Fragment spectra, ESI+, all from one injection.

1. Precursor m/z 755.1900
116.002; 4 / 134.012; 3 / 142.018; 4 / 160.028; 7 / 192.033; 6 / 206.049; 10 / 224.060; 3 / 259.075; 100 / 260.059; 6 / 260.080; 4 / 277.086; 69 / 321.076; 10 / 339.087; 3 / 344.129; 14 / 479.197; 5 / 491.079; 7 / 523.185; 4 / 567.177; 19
No annotation. Elutes at 1.5 min.

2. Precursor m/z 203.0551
57.070; 2 / 68.997; 11 C3HO2+ / 87.008; 2 / 100.076; 29 / 101.060; 1 / 101.079; 3 / 105.018; 15 C3H5O4+ loss of C5H6O2 / 107.086; 1 / 111.008; 30 C5H3O3+ loss of C3H8O3 / 115.039; 5 C5H7O3+ loss of C3H4O3 / 118.086; 2 / 129.018; 20 C5H5O4+ loss of C3H6O2 / 133.050; 36 C5H9O4+ loss of C3H2O2 / 139.003; 100 / 140.006; 2 / 157.013; 41 C6H5O5+ loss of C2H6O / 157.050; 40 C7H9O4+ loss of CH2O2 / 185.045; 4
Likely formula C8H10O6 ([M+H]+, ion C8H11O6+). Elutes at 2.2 min.
Chance of each structure for C8H10O6 [M+H]+: 0.24 Ethyl aconitate, CCOC(=O)C=C(CC(=O)O)C(=O)O; 0.05 3-ethoxycarbonylpent-2-enedioic acid, CCOC(=O)C(=CC(=O)O)CC(=O)O; 0.05 CCOC(=O)CC(=O)CC(=O)C(=O)O (in silico); 0.03 2-(3-ethoxy-3-oxopropylidene)propanedioic acid, CCOC(=O)CC=C(C(=O)O)C(=O)O; 0.63 something else

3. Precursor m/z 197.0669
69.045; 1 / 71.024; 1 / 111.044; 1 / 112.051; 1 / 120.044; 1 / 121.029; 22 / 122.032; 4 / 137.060; 1 / 140.046; 50 C5H6N3O2+ loss of C2H3NO / 141.050; 1 / 151.050; 1 / 151.075; 1 / 158.056; 8 C5H8N3O3+ loss of C2HN / 182.044; 2 / 197.067; 100 precursor
The ion is C7H9N4O3+. Likely class: Imidazopyrimidines. Elutes at 0.9 min.

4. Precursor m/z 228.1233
55.055; 9 C4H7+ / 82.065; 9 C5H8N+ / 83.049; 6 C5H7O+ / 86.097; 5 C5H12N+ / 100.076; 22 C5H10NO+ / 101.060; 16 C5H9O2+ / 111.044; 6 C6H7O2+ / 116.071; 7 C5H10NO2+ / 128.071; 14 C6H10NO2+ / 138.128; 6 C9H16N+ loss of C2H2O4 / 140.107; 21 C8H14NO+ loss of C3H4O3 / 152.071; 11 C8H10NO2+ loss of C3H8O2 / 164.107; 15 C10H14NO+ loss of CH2O2 + H2O / 168.102; 26 C9H14NO2+ loss of C2H4O2 / 182.118; 18 C10H16NO2+ loss of CH2O2 / 192.102; 23 C11H14NO2+ loss of 2 H2O / 210.113; 100 C11H16NO3+ loss of H2O / 211.116; 6
Likely formula C11H17NO4 ([M+H]+, ion C11H18NO4+). Elutes at 1.4 min.

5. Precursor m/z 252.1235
87.044; 5 C4H7O2+ / 120.081; 100 C8H10N+ / 121.084; 3 / 131.049; 2 C9H7O+ / 133.050; 3 / 139.003; 4 / 141.007; 5 / 146.060; 4 C9H8NO+ / 149.060; 2 C9H9O2+ / 157.014; 4 / 157.050; 7 / 158.053; 4 / 159.018; 5 / 159.054; 11 / 166.086; 40 C9H12NO2+ loss of C4H6O2 / 187.049; 5 / 206.118; 14 C12H16NO2+ loss of CH2O2 / 252.123; 3 precursor
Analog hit: 3-hydroxypentanoyl phenylalanine | CCC(O)CC(=O)NC(Cc1ccccc1)C(=O)O | [M+H]+ | delta -14.0157 | -CH2. 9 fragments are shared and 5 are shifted. Formula C13H17NO4, [M+H]+. Suggests one CH2 fewer (demethylated form or lower homolog). The scaffold is a hypothesis. Elutes at 2.3 min.

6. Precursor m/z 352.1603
71.086; 7 C5H11+ / 72.081; 3 / 81.070; 25 C6H9+ / 85.029; 8 C4H5O2+ / 95.086; 7 C7H11+ / 99.081; 100 C6H11O+ / 123.081; 10 C8H11O+ / 130.065; 36 / 137.133; 3 / 141.018; 5 C6H5O4+ / 141.091; 28 C8H13O2+ / 159.102; 75 C8H15O3+ / 159.113; 12 / 170.060; 3 / 172.076; 8 C11H10NO+ / 174.055; 5 C10H8NO2+ / 175.059; 4 / 176.071; 22 C10H10NO2+
The ion is C14H26NO9+. Elutes at 2.1 min.

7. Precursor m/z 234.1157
55.018; 24 C3H3O+ / 69.070; 10 C5H9+ / 86.060; 39 C4H8NO+ / 97.065; 100 C6H9O+ / 98.068; 3 / 103.021; 4 / 115.076; 4 / 120.048; 30 C4H10NOS+ / 133.101; 4 / 151.112; 3 / 174.095; 4 / 175.079; 6 C8H15O2S+ loss of C2H5NO / 187.112; 2 / 188.082; 3 / 197.173; 4 / 199.097; 4 / 215.184; 4 / 216.106; 8 C10H18NO2S+ loss of H2O
The ion is C10H20NO3S+. Likely class: Fatty Acyls. Elutes at 2.3 min.

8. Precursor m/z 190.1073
55.018; 3 C3H3O+ / 69.070; 77 C5H9+ / 73.065; 5 / 76.040; 100 C2H6NO2+ / 84.081; 3 / 86.097; 3 / 97.065; 18 C6H9O+ loss of C2H7NO3 / 107.049; 2 / 111.044; 3 / 115.075; 2 / 126.091; 6 C7H12NO+ loss of CH2O2 + H2O / 129.055; 9 / 137.060; 4 / 144.138; 5 / 162.055; 3 / 172.097; 17 C8H14NO3+ loss of H2O / 173.081; 2 / 190.108; 2 precursor
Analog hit: 3-hydroxynonanoyl glycine | CCCCCCC(O)CC(=O)NCC(=O)O | [M+H]+ | delta -42.0470 | -C3H6. (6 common, 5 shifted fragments) Ion C8H16NO4+, neutral C8H15NO4. Treat the relationship as a lead only. Elutes at 0.6 min.

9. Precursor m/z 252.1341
69.070; 6 C5H9+ / 87.055; 4 C3H7N2O+ / 88.039; 7 C3H6NO2+ / 91.054; 19 C7H7+ / 95.061; 3 / 105.034; 5 C7H5O+ / 110.071; 100 C5H8N3+ / 115.087; 5 C5H11N2O+ / 120.081; 4 C8H10N+ / 133.061; 7 C4H9N2O3+ / 156.077; 62 C6H10N3O2+ loss of C6H8O / 166.087; 4 C9H12NO2+ loss of C3H6N2O / 177.055; 4 / 193.098; 3 / 206.129; 21 C11H16N3O+ loss of CH2O2 / 234.076; 6 / 234.126; 4 / 252.135; 22 precursor
Likely formula C12H17N3O3 ([M+H]+, ion C12H18N3O3+). Elutes at 1.5 min.
Chance of each structure for C12H17N3O3 [M+H]+: 0.17 CCCC=CC(=O)NC(Cc1cnc[nH]1)C(=O)O (in silico); 0.83 something else

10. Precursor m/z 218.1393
86.097; 100 C5H12N+ / 87.044; 10 C4H7O2+ / 91.054; 4 / 93.070; 5 / 119.086; 4 / 130.086; 4 C6H12NO2+ loss of C4H8O2 / 132.102; 42 C6H14NO2+ loss of C4H6O2 / 135.080; 6 / 136.076; 4 / 137.096; 5 C9H13O+ loss of CH7NO3 / 139.075; 3 / 144.044; 6 / 159.117; 3 / 163.075; 4 / 172.133; 28 C9H18NO2+ loss of CH2O2 / 182.154; 3 / 200.165; 3 / 218.140; 3 precursor
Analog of 3-hydroxybutyroyl 2-aminopentanoic acid (CCCC(NC(=O)CC(C)O)C(=O)O); mass difference +14.0157, +CH2. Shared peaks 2, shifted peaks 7. Formula C10H19NO4, [M+H]+. The scaffold is a hypothesis. Elutes at 2.0 min.

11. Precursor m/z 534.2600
86.097; 1 / 105.034; 2 / 106.050; 5 C3H8NO3+ / 144.081; 2 / 146.060; 15 C9H8NO+ / 154.086; 1 / 159.092; 3 / 180.066; 3 / 188.071; 100 C11H10NO2+ / 189.074; 5 / 197.129; 2 / 205.097; 34 C11H13N2O2+ / 206.101; 1
The ion is C25H36N5O8+. Elutes at 1.4 min.

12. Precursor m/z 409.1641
86.060; 6 C4H8NO+ / 100.076; 6 C5H10NO+ / 120.048; 14 C4H10NOS+ / 142.086; 4 C7H12NO2+ / 163.006; 22 C5H7O4S+ / 166.050; 14 C8H8NO3+ / 169.134; 4 C9H17N2O+ / 172.043; 5 C7H10NO2S+ / 175.079; 5 C8H15O2S+ / 184.061; 13 C8H10NO4+ / 191.037; 55 C7H11O4S+ / 208.064; 7 C7H14NO4S+ / 232.064; 5 C9H14NO4S+ / 243.080; 7 C10H15N2O3S+ / 261.090; 8 C10H17N2O4S+ / 279.101; 100 C10H19N2O5S+ / 280.104; 4 / 391.154; 34 C16H27N2O7S+ loss of H2O
Likely formula C16H28N2O8S ([M+H]+, ion C16H29N2O8S+). Elutes at 1.8 min.

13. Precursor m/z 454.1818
114.066; 26 C4H8N3O+ / 120.045; 27 C7H6NO+ / 120.081; 68 C8H10N+ / 126.055; 27 C6H8NO2+ / 130.065; 28 C9H8N+ / 144.081; 47 C10H10N+ / 156.081; 85 C11H10N+ / 166.086; 69 C9H12NO2+ / 183.092; 84 C12H11N2+ / 184.076; 29 C12H10NO+ / 251.106; 16 C17H15O2+ / 258.113; 25 C15H16NO3+ / 275.103; 27 C14H15N2O4+ / 276.123; 25 C15H18NO4+ / 294.133; 20 C15H20NO5+ / 316.129; 100 C16H18N3O4+ / 358.140; 19 C18H20N3O5+ loss of C2H8O4 / 454.178; 18 precursor
Likely formula C20H27N3O9 ([M+H]+, ion C20H28N3O9+). Elutes at 0.8 min.

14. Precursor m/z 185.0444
68.997; 12 C3HO2+ / 79.054; 2 / 81.070; 2 / 93.070; 2 / 100.076; 1 / 107.086; 4 / 111.008; 46 C5H3O3+ loss of C3H6O2 / 121.101; 4 / 125.096; 1 / 125.107; 2 / 126.091; 9 / 129.018; 3 / 139.003; 100 / 139.112; 2 / 140.006; 3 / 149.096; 3 / 157.013; 24 C6H5O5+ loss of C2H4 / 167.107; 2
The ion is C8H9O5+. Elutes at 2.2 min.

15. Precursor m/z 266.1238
84.045; 4 / 91.054; 4 / 101.023; 6 C4H5O3+ / 105.018; 4 / 115.039; 3 / 120.081; 32 / 129.018; 7 C5H5O4+ / 130.050; 20 / 133.050; 9 C5H9O4+ / 136.076; 3 / 157.050; 100 C7H9O4+ / 158.053; 3 / 166.086; 6 C9H12NO2+ / 175.060; 8 C7H11O5+ loss of C3H9NO2 / 185.045; 3 / 202.086; 10 / 203.091; 10 C9H15O5+ loss of CH5NO2 / 220.097; 3
The ion is C10H20NO7+. Another ion of the same compound would help confirm this. Elutes at 2.3 min.

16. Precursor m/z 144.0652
55.055; 2 / 69.034; 100 C4H5O+ loss of C2H5NO2 / 70.037; 3 / 81.070; 2 / 84.081; 4 / 84.960; 2 / 85.029; 8 C4H5O2+ loss of C2H5NO / 85.065; 2 / 97.065; 1 / 98.060; 7 C5H8NO+ loss of CH2O2 / 98.096; 2 / 99.044; 2 / 100.076; 1 / 101.079; 2 / 126.055; 2 / 126.091; 22 / 127.095; 1 / 144.065; 2 precursor
The ion is C6H10NO3+. Elutes at 0.6 min.

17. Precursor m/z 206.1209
55.018; 3 / 55.055; 16 C4H7+ / 61.011; 25 C2H5S+ / 69.070; 16 C5H9+ / 83.086; 100 C6H11+ / 84.089; 3 / 91.054; 2 / 101.042; 7 C5H9S+ / 105.070; 2 / 111.081; 60 C7H11O+ loss of C2H9NOS / 129.091; 46 C7H13O2+ loss of C2H7NS / 131.049; 3 / 133.101; 3 / 147.081; 12 / 161.096; 8 / 179.107; 2 / 189.094; 85 C9H17O2S+ loss of NH3 / 190.098; 4
Tentative composition C9H20NO2S+. Elutes at 2.3 min.

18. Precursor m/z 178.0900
55.055; 5 C4H7+ / 61.011; 5 C2H5S+ / 71.050; 2 / 75.027; 4 / 83.049; 3 / 90.037; 6 C3H8NS+ loss of C4H8O2 / 101.060; 15 C5H9O2+ loss of C2H7NS / 108.048; 6 C3H10NOS+ loss of C4H6O / 114.091; 100 C6H12NO+ loss of CH4OS / 115.021; 1 / 115.095; 3 / 133.032; 4 C5H9O2S+ loss of C2H7N / 160.077; 1 / 161.063; 16 C7H13O2S+ loss of NH3 / 178.088; 1 precursor
The ion is C7H16NO2S+. Elutes at 0.6 min.

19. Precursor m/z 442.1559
85.029; 3 / 105.018; 2 / 115.039; 1 / 129.018; 4 / 133.050; 5 C5H9O4+ / 139.003; 5 / 157.014; 7 C6H5O5+ / 157.050; 100 C7H9O4+ / 158.053; 3 / 175.060; 12 C7H11O5+ / 178.032; 2 / 185.045; 15 C8H9O5+ / 185.092; 2 / 203.055; 6 C8H11O6+ / 203.091; 23 C9H15O5+ / 213.076; 2 / 249.097; 11 C10H17O7+ / 267.121; 2
Likely formula C16H24O13 ([M+NH4]+, ion C16H28NO13+). Likely class: Carboxylic acids and derivatives. Elutes at 1.9 min.

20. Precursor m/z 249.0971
68.997; 2 / 87.008; 1 / 105.018; 8 C3H5O4+ / 111.008; 2 / 115.039; 6 C5H7O3+ / 129.018; 14 C5H5O4+ / 133.050; 20 C5H9O4+ / 139.003; 7 / 157.015; 4 / 157.050; 100 C7H9O4+ loss of C3H8O3 / 158.053; 2 / 175.060; 2 / 185.045; 3 / 203.091; 1
Likely formula C10H16O7 ([M+H]+, ion C10H17O7+). Likely class: Carboxylic acids and derivatives. Elutes at 2.4 min.
Chance of each structure for C10H16O7 [M+H]+: 0.30 5-ethoxy-3-ethoxycarbonyl-3-hydroxy-5-oxopentanoic acid, CCOC(=O)CC(O)(CC(=O)O)C(=O)OCC; 0.29 CCOC(=O)CC(O)(CC(=O)OCC)C(=O)O; 0.05 2-ethoxy-2-(2-ethoxy-2-oxoethyl)butanedioic acid, CCOC(=O)CC(CC(=O)O)(OCC)C(=O)O; 0.36 something else

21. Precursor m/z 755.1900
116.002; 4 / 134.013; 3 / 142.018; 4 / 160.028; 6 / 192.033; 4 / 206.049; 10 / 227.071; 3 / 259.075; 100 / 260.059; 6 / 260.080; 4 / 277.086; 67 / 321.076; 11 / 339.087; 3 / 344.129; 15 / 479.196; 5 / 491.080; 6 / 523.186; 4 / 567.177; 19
Unassigned. Elutes at 1.7 min.

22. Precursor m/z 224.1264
79.055; 36 C6H7+ / 91.054; 22 C7H7+ / 93.070; 53 C7H9+ / 95.086; 21 C7H11+ / 107.086; 25 C8H11+ / 119.086; 39 C9H11+ / 121.101; 56 C9H13+ / 131.086; 21 C10H11+ loss of H8NNaO3 / 133.101; 22 C10H13+ loss of H6NNaO3 / 137.096; 22 C9H13O+ loss of CH6NNaO2 / 147.081; 29 C10H11O+ loss of H8NNaO2 / 149.096; 26 C10H13O+ loss of H6NNaO2 / 161.096; 55 / 165.091; 23 C10H13O2+ loss of H6NNaO / 179.107; 50 / 189.091; 31 / 207.102; 36 / 224.127; 100 precursor
The ion is C10H19NNaO3+. Another ion of the same compound would help confirm this. Elutes at 2.3 min.

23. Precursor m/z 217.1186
59.061; 10 C2H7N2+ / 71.049; 19 C4H7O+ / 83.061; 14 C4H7N2+ / 84.045; 9 C4H6NO+ / 88.039; 16 C3H6NO2+ / 88.076; 14 C4H10NO+ / 100.039; 12 C4H6NO2+ / 101.071; 28 C4H9N2O+ / 105.066; 13 C3H9N2O2+ / 112.039; 8 C5H6NO2+ / 129.066; 53 C5H9N2O2+ loss of C4H8O2 / 129.102; 29 C6H13N2O+ loss of C3H4O3 / 130.050; 100 C5H8NO3+ loss of C4H9NO / 147.077; 80 C5H11N2O3+ loss of C4H6O / 157.097; 26 C7H13N2O2+ loss of C2H4O2 / 158.081; 55 C7H12NO3+ loss of C2H5NO / 171.113; 11 C8H15N2O2+ loss of CH2O2 / 175.108; 43 C7H15N2O3+ loss of C2H2O
Likely formula C9H16N2O4 ([M+H]+, ion C9H17N2O4+). Likely class: Carboxylic acids and derivatives. Elutes at 0.6 min.

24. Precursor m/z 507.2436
69.070; 8 C5H9+ / 83.061; 4 C4H7N2+ / 84.045; 14 C4H6NO+ / 97.065; 4 C6H9O+ / 101.071; 7 C4H9N2O+ / 114.091; 8 C6H12NO+ / 129.066; 21 C5H9N2O2+ / 130.050; 100 C5H8NO3+ / 136.076; 6 C8H10NO+ / 137.060; 3 / 147.077; 24 C5H11N2O3+ / 188.071; 8 C11H10NO2+ / 226.108; 16 C11H16NO4+ / 234.021; 5 / 243.134; 44 C11H19N2O4+ / 248.091; 3 / 265.118; 10 C13H17N2O4+ / 307.037; 4
The ion is C22H36N4NaO8+. Likely class: Carboxylic acids and derivatives. Another ion of the same compound would help confirm this. Elutes at 1.5 min.

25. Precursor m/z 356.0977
85.029; 5 C4H5O2+ / 100.076; 10 C5H10NO+ / 116.071; 9 C5H10NO2+ / 120.044; 5 C7H6NO+ / 120.081; 4 C8H10N+ / 121.065; 12 C8H9O+ / 138.091; 5 C8H12NO+ / 141.018; 6 C6H5O4+ / 162.055; 72 C9H8NO2+ / 163.039; 3 / 163.059; 3 / 166.086; 3 / 169.134; 6 / 180.066; 100 C9H10NO3+ / 180.101; 18 C10H14NO2+ / 181.070; 4 / 338.087; 13 C15H16NO8+ loss of H2O / 356.098; 5 precursor
The ion is C15H18NO9+. Likely class: Organooxygen compounds. Elutes at 0.9 min.

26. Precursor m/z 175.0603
55.055; 5 C4H7+ / 68.997; 18 C3HO2+ / 69.070; 9 C5H9+ / 76.040; 3 / 83.086; 27 / 87.008; 10 C3H3O3+ loss of C4H8O2 / 105.018; 39 C3H5O4+ loss of C4H6O / 111.008; 4 C5H3O3+ loss of C2H8O2 / 111.081; 10 / 115.039; 14 C5H7O3+ loss of C2H4O2 / 129.018; 62 C5H5O4+ loss of C2H6O / 130.065; 66 / 133.050; 100 C5H9O4+ loss of C2H2O / 134.060; 4 / 146.060; 15 / 147.064; 3 / 157.050; 47 C7H9O4+ loss of H2O / 157.086; 3
Likely formula C7H10O5 ([M+H]+, ion C7H11O5+). Elutes at 2.3 min.

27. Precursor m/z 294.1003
84.045; 24 C4H6NO+ / 95.086; 28 C7H11+ / 109.065; 18 C7H9O+ / 120.081; 70 C8H10N+ / 122.027; 12 C3H8NO2S+ / 123.081; 26 C8H11O+ / 126.022; 38 C2H8NO3S+ / 130.050; 30 C5H8NO3+ / 137.060; 100 C8H9O2+ / 141.091; 17 C8H13O2+ / 151.076; 57 C9H11O2+ / 155.070; 39 C8H11O3+ / 166.086; 41 C9H12NO2+ / 173.081; 38 C8H13O4+ / 248.095; 16 C10H18NO4S+ loss of CH2O2 / 258.079; 12 C11H16NO4S+ loss of 2 H2O / 277.074; 25 C11H17O6S+ loss of NH3 / 294.100; 14 precursor
Likely formula C11H19NO6S ([M+H]+, ion C11H20NO6S+). Likely class: Carboxylic acids and derivatives. Elutes at 1.2 min.

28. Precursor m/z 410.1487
55.018; 13 C3H3O+ / 69.070; 4 C5H9+ / 70.065; 2 / 86.060; 29 C4H8NO+ / 97.065; 100 C6H9O+ / 98.068; 2 / 100.076; 2 / 102.037; 2 / 103.021; 3 / 110.071; 2 / 115.076; 2 / 120.048; 46 C4H10NOS+ / 174.095; 10 C8H16NOS+ / 175.079; 5 C8H15O2S+ / 181.122; 1 / 216.106; 63 C10H18NO2S+ / 217.108; 3 / 234.116; 25 C10H20NO3S+
Likely formula C16H27NO9S ([M+H]+, ion C16H28NO9S+). Elutes at 2.3 min.

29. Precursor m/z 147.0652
55.055; 40 C4H7+ loss of C2H4O4 / 61.011; 17 / 83.049; 24 C5H7O+ loss of CH2O2 + H2O / 84.045; 26 / 86.097; 9 / 91.054; 26 / 100.112; 44 / 101.042; 17 / 101.060; 100 C5H9O2+ loss of CH2O2 / 111.044; 32 C6H7O2+ loss of 2 H2O / 118.065; 10 / 119.049; 24 / 119.086; 8 / 128.050; 8 / 129.018; 11 / 129.055; 29 C6H9O3+ loss of H2O / 130.050; 39 / 147.064; 15 precursor
The ion is C6H11O4+. Elutes at 1.0 min.
Chance of each structure for C6H10O4 [M+H]+: 0.10 2-Methylglutaric acid, CC(CCC(=O)O)C(=O)O; 0.10 adipic acid, O=C(O)CCCCC(=O)O; 0.80 something else

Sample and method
Species: Homo sapiens
MS platform: Q Exactive
Preparation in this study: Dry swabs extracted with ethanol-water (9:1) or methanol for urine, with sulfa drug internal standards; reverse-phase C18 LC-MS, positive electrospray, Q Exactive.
Material: urine
Extract: methanol
Clinical group: healthy
Method: C18 positive ESI, Q Exactive
Project: Amerindians UrbanizationGradient
